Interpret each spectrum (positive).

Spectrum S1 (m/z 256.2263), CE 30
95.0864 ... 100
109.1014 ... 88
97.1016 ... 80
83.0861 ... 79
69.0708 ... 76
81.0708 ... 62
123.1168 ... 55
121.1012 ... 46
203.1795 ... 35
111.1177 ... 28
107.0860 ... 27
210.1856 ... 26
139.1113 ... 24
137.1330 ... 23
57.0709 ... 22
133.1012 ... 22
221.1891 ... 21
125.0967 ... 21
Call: The ion is C15H30NO2+. (p = 1.00). Retention time: 14.7 min.
Fragment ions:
57.0709: C4H9+
69.0708: C5H9+
81.0708: C6H9+
83.0861: C6H11+
95.0864: C7H11+
97.1016: C7H13+
107.0860: C8H11+
109.1014: C8H13+
111.1177: C8H15+
121.1012: C9H13+
123.1168: C9H15+
125.0967: C8H13O+
133.1012: C10H13+
137.1330: C10H17+
139.1113: C9H15O+
203.1795: C15H23+ (2 H2O + NH3 lost)
210.1856: C13H24NO+ (C2H6O lost)

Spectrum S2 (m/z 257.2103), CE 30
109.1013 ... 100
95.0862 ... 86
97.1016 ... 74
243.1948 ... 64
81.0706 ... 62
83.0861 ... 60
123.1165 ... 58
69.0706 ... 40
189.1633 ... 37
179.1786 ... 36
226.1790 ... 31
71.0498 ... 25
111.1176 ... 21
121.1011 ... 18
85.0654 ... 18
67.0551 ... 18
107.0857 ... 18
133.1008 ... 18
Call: Ion C15H29O3+, likely [M+H]+ of C15H28O3; structure open. (p = 0.97). Retention time: 14.7 min.
Ranked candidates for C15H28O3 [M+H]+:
methyl 12-oxotetradecanoate, CCC(=O)CCCCCCCCCCC(=O)OC: 0.15
not listed: 0.85
Fragment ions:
67.0551: C5H7+
69.0706: C5H9+
71.0498: C4H7O+
81.0706: C6H9+
83.0861: C6H11+
85.0654: C5H9O+
95.0862: C7H11+
97.1016: C7H13+
107.0857: C8H11+
109.1013: C8H13+
111.1176: C8H15+
121.1011: C9H13+
123.1165: C9H15+
133.1008: C10H13+

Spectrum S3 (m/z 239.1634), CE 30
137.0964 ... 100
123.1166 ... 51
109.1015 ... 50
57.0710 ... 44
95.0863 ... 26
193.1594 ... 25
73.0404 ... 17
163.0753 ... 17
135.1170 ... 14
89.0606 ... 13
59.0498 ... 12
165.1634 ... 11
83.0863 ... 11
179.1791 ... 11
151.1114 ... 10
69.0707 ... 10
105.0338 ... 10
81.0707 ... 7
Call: Ion C14H23O3+, likely [M+H]+ of C14H22O3; structure open. (p = 0.91). Retention time: 14.7 min.
Fragment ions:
57.0710: C4H9+
59.0498: C3H7O+
69.0707: C5H9+
81.0707: C6H9+
83.0863: C6H11+
95.0863: C7H11+
105.0338: C7H5O+
109.1015: C8H13+
123.1166: C9H15+
135.1170: C10H15+
137.0964: C9H13O+
151.1114: C10H15O+ (C4H8O2 lost)
165.1634: C12H21+ (C2H2O3 lost)
193.1594: C13H21O+ (CH2O2 lost)

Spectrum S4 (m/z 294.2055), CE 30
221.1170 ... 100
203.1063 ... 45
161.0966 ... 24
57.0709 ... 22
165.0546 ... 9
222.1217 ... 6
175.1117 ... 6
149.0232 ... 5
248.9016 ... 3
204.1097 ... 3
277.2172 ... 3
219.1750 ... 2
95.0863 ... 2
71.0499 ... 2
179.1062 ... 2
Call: The ion is C17H28NO3+. (p = 1.00). Retention time: 14.8 min.
Fragment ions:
57.0709: C4H9+
149.0232: C8H5O3+
161.0966: C11H13O+
165.0546: C9H9O3+
175.1117: C12H15O+
221.1170: C13H17O3+ (C4H11N lost)

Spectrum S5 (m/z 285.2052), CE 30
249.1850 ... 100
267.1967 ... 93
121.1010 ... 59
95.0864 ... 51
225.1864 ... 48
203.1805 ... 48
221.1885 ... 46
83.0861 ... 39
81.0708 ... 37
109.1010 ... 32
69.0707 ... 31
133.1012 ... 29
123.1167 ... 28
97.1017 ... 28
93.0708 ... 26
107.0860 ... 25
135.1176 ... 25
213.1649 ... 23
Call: The ion is C16H29O4+. (p = 1.00). Retention time: 14.8 min.
Fragment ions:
69.0707: C5H9+
81.0708: C6H9+
83.0861: C6H11+
93.0708: C7H9+
95.0864: C7H11+
97.1017: C7H13+
107.0860: C8H11+
109.1010: C8H13+
121.1010: C9H13+
123.1167: C9H15+
133.1012: C10H13+
135.1176: C10H15+
203.1805: C15H23+ (CH6O4 lost)
213.1649: C16H21+ (H8O4 lost)
225.1864: C14H25O2+ (C2H4O2 lost)
249.1850: C16H25O2+ (2 H2O lost)
267.1967: C16H27O3+ (H2O lost)

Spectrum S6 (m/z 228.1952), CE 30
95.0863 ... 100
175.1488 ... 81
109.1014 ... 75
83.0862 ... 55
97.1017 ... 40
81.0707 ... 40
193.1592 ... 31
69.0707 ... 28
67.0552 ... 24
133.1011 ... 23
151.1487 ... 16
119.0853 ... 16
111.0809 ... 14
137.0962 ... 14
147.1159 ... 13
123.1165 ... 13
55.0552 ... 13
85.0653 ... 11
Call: The ion is C13H26NO2+. Class: Fatty Acyls. (p = 1.00). Retention time: 14.8 min.
Fragment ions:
55.0552: C4H7+
67.0552: C5H7+
69.0707: C5H9+
81.0707: C6H9+
83.0862: C6H11+
85.0653: C5H9O+
95.0863: C7H11+
97.1017: C7H13+
109.1014: C8H13+
111.0809: C7H11O+
119.0853: C9H11+
123.1165: C9H15+
133.1011: C10H13+ (C3H13NO2 lost)
151.1487: C11H19+ (C2H7NO2 lost)
175.1488: C13H19+ (2 H2O + NH3 lost)
193.1592: C13H21O+ (H2O + NH3 lost)

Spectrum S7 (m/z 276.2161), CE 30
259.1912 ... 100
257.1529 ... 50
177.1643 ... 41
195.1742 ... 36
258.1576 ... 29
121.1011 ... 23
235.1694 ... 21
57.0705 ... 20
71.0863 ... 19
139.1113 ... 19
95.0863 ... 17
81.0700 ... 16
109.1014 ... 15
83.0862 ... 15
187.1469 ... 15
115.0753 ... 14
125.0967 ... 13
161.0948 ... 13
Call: Ion C14H30NO4+, likely [M+NH4]+ of C14H26O4; structure open. (p = 0.97). Retention time: 14.8 min.
Ranked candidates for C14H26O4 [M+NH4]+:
Tetradecanedioic acid, O=C(O)CCCCCCCCCCCCC(=O)O: 0.28
not listed: 0.72
Fragment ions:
57.0705: C4H9+
71.0863: C5H11+
81.0700: C6H9+
83.0862: C6H11+
95.0863: C7H11+
109.1014: C8H13+
115.0753: C6H11O2+
121.1011: C9H13+
125.0967: C8H13O+
139.1113: C9H15O+
177.1643: C13H21+ (CH9NO4 lost)
195.1742: C13H23O+ (CH7NO3 lost)
259.1912: C14H27O4+ (NH3 lost)

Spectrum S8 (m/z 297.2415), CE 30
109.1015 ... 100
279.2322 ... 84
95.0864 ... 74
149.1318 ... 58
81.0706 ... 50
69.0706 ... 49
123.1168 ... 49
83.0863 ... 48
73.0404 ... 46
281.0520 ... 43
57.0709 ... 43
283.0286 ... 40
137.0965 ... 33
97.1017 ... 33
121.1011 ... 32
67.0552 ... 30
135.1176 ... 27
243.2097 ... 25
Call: The ion is C18H33O3+. (p = 1.00). Retention time: 14.9 min.
Fragment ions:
57.0709: C4H9+
67.0552: C5H7+
69.0706: C5H9+
81.0706: C6H9+
83.0863: C6H11+
95.0864: C7H11+
97.1017: C7H13+
109.1015: C8H13+
121.1011: C9H13+
123.1168: C9H15+
135.1176: C10H15+
137.0965: C9H13O+
279.2322: C18H31O2+ (H2O lost)

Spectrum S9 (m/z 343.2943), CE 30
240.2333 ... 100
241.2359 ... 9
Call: The ion is C19H39N2O3+. (p = 1.00). Retention time: 14.9 min.
Fragment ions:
240.2333: C15H30NO+

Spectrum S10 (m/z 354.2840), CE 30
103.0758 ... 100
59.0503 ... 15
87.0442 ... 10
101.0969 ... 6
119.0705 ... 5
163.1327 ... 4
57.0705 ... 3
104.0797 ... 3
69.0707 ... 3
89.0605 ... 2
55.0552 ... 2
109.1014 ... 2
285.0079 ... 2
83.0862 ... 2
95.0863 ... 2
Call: Ion C17H40NO6+, likely [M+NH4]+ of C17H36O6; structure open. Class: Organooxygen compounds. (p = 0.94). Retention time: 14.9 min.
Ranked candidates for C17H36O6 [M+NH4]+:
CCCCOCCOCCOCOCCOCCOCCCC: 0.42
not listed: 0.58
Fragment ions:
59.0503: C3H7O+
87.0442: C4H7O2+
101.0969: C6H13O+
103.0758: C5H11O2+
119.0705: C5H11O3+
163.1327: C8H19O3+

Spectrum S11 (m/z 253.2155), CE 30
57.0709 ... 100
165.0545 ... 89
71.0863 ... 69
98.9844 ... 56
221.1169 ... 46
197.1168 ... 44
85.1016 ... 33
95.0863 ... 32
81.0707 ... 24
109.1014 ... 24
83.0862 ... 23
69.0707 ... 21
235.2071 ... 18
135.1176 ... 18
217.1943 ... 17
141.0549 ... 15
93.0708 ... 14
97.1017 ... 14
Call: The ion is C16H29O2+. (p = 0.98). Retention time: 14.9 min.
Fragment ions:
57.0709: C4H9+
69.0707: C5H9+
71.0863: C5H11+
81.0707: C6H9+
83.0862: C6H11+
85.1016: C6H13+
93.0708: C7H9+
95.0863: C7H11+
97.1017: C7H13+
109.1014: C8H13+
135.1176: C10H15+
235.2071: C16H27O+ (H2O lost)

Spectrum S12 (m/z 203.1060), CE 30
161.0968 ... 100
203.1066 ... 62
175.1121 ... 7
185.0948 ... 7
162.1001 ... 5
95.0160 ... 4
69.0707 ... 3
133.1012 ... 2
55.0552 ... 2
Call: The ion is C13H15O2+. (p = 0.98). Retention time: 15.0 min.
Fragment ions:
161.0968: C11H13O+ (C2H2O lost)
175.1121: C12H15O+ (CO lost)
203.1066: C13H15O2+ (precursor)

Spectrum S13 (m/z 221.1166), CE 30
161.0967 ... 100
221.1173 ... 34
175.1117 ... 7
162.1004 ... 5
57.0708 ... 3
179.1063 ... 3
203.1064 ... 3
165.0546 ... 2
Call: The ion is C13H17O3+. (p = 1.00). Retention time: 15.0 min.
Fragment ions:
161.0967: C11H13O+ (C2H4O2 lost)
175.1117: C12H15O+ (CH2O2 lost)
221.1173: C13H17O3+ (precursor)

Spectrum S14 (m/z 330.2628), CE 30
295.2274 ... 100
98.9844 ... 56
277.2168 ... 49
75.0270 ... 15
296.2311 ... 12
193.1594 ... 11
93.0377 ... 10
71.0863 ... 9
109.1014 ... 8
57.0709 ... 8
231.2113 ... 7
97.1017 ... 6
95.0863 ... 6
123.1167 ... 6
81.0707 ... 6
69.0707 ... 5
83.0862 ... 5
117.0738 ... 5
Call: Ion C18H36NO4+, likely [M+NH4]+ of C18H32O4; structure open. (p = 0.90). Retention time: 15.0 min.
Fragment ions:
57.0709: C4H9+
69.0707: C5H9+
71.0863: C5H11+
81.0707: C6H9+
83.0862: C6H11+
95.0863: C7H11+
97.1017: C7H13+
109.1014: C8H13+
123.1167: C9H15+
231.2113: C17H27+ (CH9NO4 lost)
277.2168: C18H29O2+ (2 H2O + NH3 lost)
295.2274: C18H31O3+ (H2O + NH3 lost)

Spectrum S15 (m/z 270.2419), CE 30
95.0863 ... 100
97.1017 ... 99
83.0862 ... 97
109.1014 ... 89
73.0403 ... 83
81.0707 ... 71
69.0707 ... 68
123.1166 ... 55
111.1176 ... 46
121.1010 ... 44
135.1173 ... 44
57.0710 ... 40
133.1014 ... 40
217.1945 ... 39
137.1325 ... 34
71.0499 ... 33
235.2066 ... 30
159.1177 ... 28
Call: The ion is C16H32NO2+. (p = 0.99). Retention time: 15.0 min.
Fragment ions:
57.0710: C4H9+
69.0707: C5H9+
71.0499: C4H7O+
81.0707: C6H9+
83.0862: C6H11+
95.0863: C7H11+
97.1017: C7H13+
109.1014: C8H13+
111.1176: C8H15+
121.1010: C9H13+
123.1166: C9H15+
133.1014: C10H13+
135.1173: C10H15+
137.1325: C10H17+
235.2066: C16H27O+ (H2O + NH3 lost)

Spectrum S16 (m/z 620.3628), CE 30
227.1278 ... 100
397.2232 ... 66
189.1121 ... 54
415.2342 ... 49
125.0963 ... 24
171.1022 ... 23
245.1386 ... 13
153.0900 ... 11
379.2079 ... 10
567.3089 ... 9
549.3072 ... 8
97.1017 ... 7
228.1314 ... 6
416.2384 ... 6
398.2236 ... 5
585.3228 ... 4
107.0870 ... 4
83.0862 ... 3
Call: Best ion formula, uncertain: C30H54NO12+. Retention time: 15.1 min.
Fragment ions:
97.1017: C7H13+
125.0963: C8H13O+
171.1022: C9H15O3+
189.1121: C9H17O4+
227.1278: C12H19O4+
245.1386: C12H21O5+
397.2232: C21H33O7+
415.2342: C21H35O8+
549.3072: C30H45O9+ (H9NO3 lost)

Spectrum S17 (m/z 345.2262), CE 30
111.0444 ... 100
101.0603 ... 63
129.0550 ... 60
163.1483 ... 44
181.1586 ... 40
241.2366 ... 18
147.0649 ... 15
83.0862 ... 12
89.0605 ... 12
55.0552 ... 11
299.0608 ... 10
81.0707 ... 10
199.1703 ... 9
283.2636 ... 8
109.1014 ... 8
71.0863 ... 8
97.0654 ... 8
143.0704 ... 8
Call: Ion C18H33O6+, likely [M+H]+ of C18H32O6; structure open. (p = 0.97). Retention time: 15.1 min.
Ranked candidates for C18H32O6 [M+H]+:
O=C(O)CCCCCCCCCCCOC(=O)CCCCC(=O)O (in silico): 0.13
not listed: 0.87
Fragment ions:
55.0552: C4H7+
71.0863: C5H11+
81.0707: C6H9+
83.0862: C6H11+
89.0605: C4H9O2+
97.0654: C6H9O+
101.0603: C5H9O2+
109.1014: C8H13+
111.0444: C6H7O2+
129.0550: C6H9O3+
143.0704: C7H11O3+
147.0649: C6H11O4+
163.1483: C12H19+
181.1586: C12H21O+
199.1703: C12H23O2+

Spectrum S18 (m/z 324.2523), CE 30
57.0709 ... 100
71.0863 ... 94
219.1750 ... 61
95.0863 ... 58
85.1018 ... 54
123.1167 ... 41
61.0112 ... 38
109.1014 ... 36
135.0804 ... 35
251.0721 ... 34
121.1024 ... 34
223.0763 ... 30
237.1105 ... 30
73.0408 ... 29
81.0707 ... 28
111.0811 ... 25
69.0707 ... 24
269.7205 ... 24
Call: The ion is C19H34NO3+. (p = 0.98). Retention time: 15.2 min.
Fragment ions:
57.0709: C4H9+
69.0707: C5H9+
71.0863: C5H11+
81.0707: C6H9+
85.1018: C6H13+
95.0863: C7H11+
109.1014: C8H13+
111.0811: C7H11O+
121.1024: C9H13+
123.1167: C9H15+
135.0804: C9H11O+
219.1750: C15H23O+

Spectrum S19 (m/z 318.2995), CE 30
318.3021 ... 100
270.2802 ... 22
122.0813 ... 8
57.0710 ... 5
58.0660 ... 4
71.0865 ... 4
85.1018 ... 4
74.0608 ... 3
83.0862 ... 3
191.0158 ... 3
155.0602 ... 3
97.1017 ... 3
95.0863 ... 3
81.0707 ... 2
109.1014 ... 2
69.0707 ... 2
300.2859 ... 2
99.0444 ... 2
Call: The ion is C18H40NO3+. (p = 0.96). Retention time: 15.2 min.
Fragment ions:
57.0710: C4H9+
58.0660: C3H8N+
69.0707: C5H9+
71.0865: C5H11+
74.0608: C3H8NO+
81.0707: C6H9+
83.0862: C6H11+
85.1018: C6H13+
95.0863: C7H11+
97.1017: C7H13+
99.0444: C5H7O2+
109.1014: C8H13+
122.0813: C4H12NO3+
270.2802: C17H36NO+ (CH4O2 lost)
318.3021: C18H40NO3+ (precursor)

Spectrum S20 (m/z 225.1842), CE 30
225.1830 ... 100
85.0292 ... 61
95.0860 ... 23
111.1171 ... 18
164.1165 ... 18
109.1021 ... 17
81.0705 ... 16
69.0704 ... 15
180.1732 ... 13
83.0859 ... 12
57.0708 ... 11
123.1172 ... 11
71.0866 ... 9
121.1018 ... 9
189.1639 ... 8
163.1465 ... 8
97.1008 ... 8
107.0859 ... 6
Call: Not annotated. Retention time: 15.2 min.

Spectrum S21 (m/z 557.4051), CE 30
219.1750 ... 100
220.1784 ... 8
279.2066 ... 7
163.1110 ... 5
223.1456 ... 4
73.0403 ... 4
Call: The ion is C32H53N4O4+. Class: Benzene and substituted derivatives. (p = 0.97). Retention time: 15.3 min.
Ranked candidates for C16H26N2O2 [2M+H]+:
(3,5-ditert-butyl-4-hydroxyphenyl)methylurea, CC(C)(C)c1cc(CNC(N)=O)cc(C(C)(C)C)c1O: 0.29
CN(Cc1cc(C(C)(C)C)c(O)c(C(C)(C)C)c1)N=O (in silico): 0.10
not listed: 0.61
Fragment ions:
219.1750: C15H23O+

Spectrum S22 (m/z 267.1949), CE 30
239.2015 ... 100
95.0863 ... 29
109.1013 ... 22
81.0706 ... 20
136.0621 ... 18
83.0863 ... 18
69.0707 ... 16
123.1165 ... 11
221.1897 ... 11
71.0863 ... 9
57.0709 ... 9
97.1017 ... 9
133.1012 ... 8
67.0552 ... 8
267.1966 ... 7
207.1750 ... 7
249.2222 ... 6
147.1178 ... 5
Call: The ion is C16H27O3+. (p = 1.00). Retention time: 15.3 min.
Fragment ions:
57.0709: C4H9+
67.0552: C5H7+
69.0707: C5H9+
71.0863: C5H11+
81.0706: C6H9+
83.0863: C6H11+
95.0863: C7H11+
97.1017: C7H13+
109.1013: C8H13+
123.1165: C9H15+
133.1012: C10H13+
147.1178: C11H15+
207.1750: C14H23O+ (C2H4O2 lost)
239.2015: C15H27O2+ (CO lost)
267.1966: C16H27O3+ (precursor)

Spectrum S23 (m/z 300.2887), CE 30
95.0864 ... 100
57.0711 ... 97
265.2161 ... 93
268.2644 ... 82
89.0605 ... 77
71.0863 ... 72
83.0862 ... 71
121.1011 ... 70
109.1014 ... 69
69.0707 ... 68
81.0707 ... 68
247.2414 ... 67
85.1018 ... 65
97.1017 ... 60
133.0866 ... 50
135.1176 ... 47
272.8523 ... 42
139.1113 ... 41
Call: The ion is C18H38NO2+. (p = 1.00). Retention time: 15.3 min.
Fragment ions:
57.0711: C4H9+
69.0707: C5H9+
71.0863: C5H11+
81.0707: C6H9+
83.0862: C6H11+
85.1018: C6H13+
95.0864: C7H11+
97.1017: C7H13+
109.1014: C8H13+
121.1011: C9H13+
135.1176: C10H15+
139.1113: C9H15O+
268.2644: C17H34NO+ (CH4O lost)

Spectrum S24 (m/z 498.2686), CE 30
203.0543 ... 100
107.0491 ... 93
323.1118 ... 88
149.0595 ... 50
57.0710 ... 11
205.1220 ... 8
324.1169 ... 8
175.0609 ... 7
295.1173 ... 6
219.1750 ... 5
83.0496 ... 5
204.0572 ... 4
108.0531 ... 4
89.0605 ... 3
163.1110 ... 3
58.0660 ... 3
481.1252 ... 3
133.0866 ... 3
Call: No confident match or formula. Retention time: 15.4 min.

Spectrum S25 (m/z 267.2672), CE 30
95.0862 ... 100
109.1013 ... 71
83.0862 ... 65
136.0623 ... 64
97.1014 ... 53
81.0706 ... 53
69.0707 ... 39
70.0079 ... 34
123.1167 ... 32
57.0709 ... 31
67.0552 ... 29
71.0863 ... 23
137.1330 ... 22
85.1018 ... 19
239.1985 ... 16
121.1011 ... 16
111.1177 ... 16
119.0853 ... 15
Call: The ion is C18H35O+. Class: Fatty Acyls. (p = 1.00). Retention time: 15.4 min.
Fragment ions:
57.0709: C4H9+
67.0552: C5H7+
69.0707: C5H9+
71.0863: C5H11+
81.0706: C6H9+
83.0862: C6H11+
85.1018: C6H13+
95.0862: C7H11+
97.1014: C7H13+
109.1013: C8H13+
111.1177: C8H15+
121.1011: C9H13+
123.1167: C9H15+
137.1330: C10H17+

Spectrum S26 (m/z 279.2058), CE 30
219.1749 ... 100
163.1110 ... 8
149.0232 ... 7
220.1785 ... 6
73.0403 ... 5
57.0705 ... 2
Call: Ion C16H27N2O2+, likely [M+H]+ of C16H26N2O2; structure open. Class: Benzene and substituted derivatives. (p = 0.98). Retention time: 15.5 min.
Ranked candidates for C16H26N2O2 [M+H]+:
(3,5-ditert-butyl-4-hydroxyphenyl)methylurea, CC(C)(C)c1cc(CNC(N)=O)cc(C(C)(C)C)c1O: 0.30
CN(Cc1cc(C(C)(C)C)c(O)c(C(C)(C)C)c1)N=O (in silico): 0.09
not listed: 0.61
Fragment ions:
73.0403: C2H5N2O+
219.1749: C15H23O+ (CH4N2O lost)

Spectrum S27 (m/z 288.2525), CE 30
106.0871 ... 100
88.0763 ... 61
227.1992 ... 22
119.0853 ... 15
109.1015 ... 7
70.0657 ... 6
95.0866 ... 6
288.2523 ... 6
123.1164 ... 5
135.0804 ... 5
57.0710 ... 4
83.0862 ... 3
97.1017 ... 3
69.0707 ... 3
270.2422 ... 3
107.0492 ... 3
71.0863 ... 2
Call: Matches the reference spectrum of Lauryl diethanolamide. Formula C16H33NO3, ion [M+H]+, structure C(=O)(CCCCCCCCCCC)N(CCO)CCO. The spectrum does not place double bonds or branches. (Fatty Acyls). Retention time: 15.5 min.
Fragment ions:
70.0657: C4H8N+
71.0863: C5H11+
83.0862: C6H11+
88.0763: C4H10NO+
95.0866: C7H11+
97.1017: C7H13+
106.0871: C4H12NO2+
109.1015: C8H13+
288.2523: C16H34NO3+ (precursor)

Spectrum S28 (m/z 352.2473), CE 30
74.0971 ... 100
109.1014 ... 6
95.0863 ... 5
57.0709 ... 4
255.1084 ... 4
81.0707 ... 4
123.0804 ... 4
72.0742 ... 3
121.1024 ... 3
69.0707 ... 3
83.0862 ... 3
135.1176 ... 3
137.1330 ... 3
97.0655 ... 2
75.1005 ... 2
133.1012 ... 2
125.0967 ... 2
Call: The ion is C20H34NO4+. (p = 1.00). Retention time: 15.6 min.
Fragment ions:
57.0709: C4H9+
74.0971: C4H12N+
95.0863: C7H11+
109.1014: C8H13+

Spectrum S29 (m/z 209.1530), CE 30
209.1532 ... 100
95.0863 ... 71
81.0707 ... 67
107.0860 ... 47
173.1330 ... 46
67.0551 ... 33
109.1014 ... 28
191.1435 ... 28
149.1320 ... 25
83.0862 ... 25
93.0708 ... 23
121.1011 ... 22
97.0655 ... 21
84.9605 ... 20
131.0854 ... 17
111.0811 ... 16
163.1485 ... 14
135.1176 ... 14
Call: The ion is C13H21O2+. (p = 1.00). Retention time: 15.6 min.
Fragment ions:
67.0551: C5H7+
81.0707: C6H9+
83.0862: C6H11+
93.0708: C7H9+
95.0863: C7H11+
97.0655: C6H9O+
107.0860: C8H11+
109.1014: C8H13+
111.0811: C7H11O+ (C6H10O lost)
121.1011: C9H13+ (C4H8O2 lost)
131.0854: C10H11+ (C3H10O2 lost)
135.1176: C10H15+ (C3H6O2 lost)
149.1320: C11H17+ (C2H4O2 lost)
163.1485: C12H19+ (CH2O2 lost)
173.1330: C13H17+ (2 H2O lost)
191.1435: C13H19O+ (H2O lost)
209.1532: C13H21O2+ (precursor)

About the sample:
Species: Homo sapiens
Instrument: Agilent 6545 QTOF
Extract: 80% methanol
Material: breast cancer cells
Strain: MDA-MB-231
Genotype: KDM2B knockdown (shKDM2B)
Run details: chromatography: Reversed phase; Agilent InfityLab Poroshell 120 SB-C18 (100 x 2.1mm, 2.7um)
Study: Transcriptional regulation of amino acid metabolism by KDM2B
